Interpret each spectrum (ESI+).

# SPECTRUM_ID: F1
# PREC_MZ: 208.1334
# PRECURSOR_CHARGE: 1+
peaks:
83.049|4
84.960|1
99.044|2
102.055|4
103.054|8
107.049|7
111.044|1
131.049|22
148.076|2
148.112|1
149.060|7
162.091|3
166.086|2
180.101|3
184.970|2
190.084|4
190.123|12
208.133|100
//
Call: The ion is C12H18NO2+. Confidence 1.00. It comes off at 2.1 min.
Peak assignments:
- 208.133 C12H18NO2+ precursor
- 190.123 C12H16NO+ (loss of H2O)
- 180.101 C10H14NO2+ (loss of C2H4)
- 166.086 C9H12NO2+ (loss of C3H6)
- 162.091 C10H12NO+ (loss of C2H6O)
- 149.060 C9H9O2+ (loss of C3H9N)
- 148.112 C10H14N+ (loss of C2H4O2)
- 148.076 C9H10NO+ (loss of C3H8O)
- 131.049 C9H7O+ (loss of C3H11NO)
- 111.044 C6H7O2+ (loss of C6H11N)
- 107.049 C7H7O+
- 103.054 C8H7+
- 102.055 C4H8NO2+
- 99.044 C5H7O2+
- 83.049 C5H7O+

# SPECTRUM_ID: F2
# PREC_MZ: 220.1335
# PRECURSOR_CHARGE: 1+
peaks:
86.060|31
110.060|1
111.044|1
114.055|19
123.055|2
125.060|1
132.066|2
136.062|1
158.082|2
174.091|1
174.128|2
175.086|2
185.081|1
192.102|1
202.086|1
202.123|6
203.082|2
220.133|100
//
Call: The ion is C13H18NO2+. Confidence 0.99. It comes off at 2.1 min.
Peak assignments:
- 220.133 C13H18NO2+ precursor
- 202.123 C13H16NO+ (loss of H2O)
- 174.128 C12H16N+ (loss of CH2O2)
- 174.091 C11H12NO+ (loss of C2H6O)
- 114.055 C5H8NO2+
- 86.060 C4H8NO+

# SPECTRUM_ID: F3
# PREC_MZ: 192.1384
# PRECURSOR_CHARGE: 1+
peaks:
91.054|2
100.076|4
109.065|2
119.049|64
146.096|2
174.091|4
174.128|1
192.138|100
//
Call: The ion is C12H18NO+. Confidence 1.00. It comes off at 2.2 min.
Peak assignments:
- 192.138 C12H18NO+ precursor
- 119.049 C8H7O+ (loss of C4H11N)
- 100.076 C5H10NO+ (loss of C7H8)

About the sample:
Source given for the study: environmental samples
Acquired on: Q Exactive
Preparation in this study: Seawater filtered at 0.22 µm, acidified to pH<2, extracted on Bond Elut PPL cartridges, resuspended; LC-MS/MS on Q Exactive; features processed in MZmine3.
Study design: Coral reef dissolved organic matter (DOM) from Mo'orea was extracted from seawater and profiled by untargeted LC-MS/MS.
Setting: coral reef, Mo'orea
Material: seawater DOM (PPL extract)
Method: Q Exactive LC-MS/MS, PPL extract
Title: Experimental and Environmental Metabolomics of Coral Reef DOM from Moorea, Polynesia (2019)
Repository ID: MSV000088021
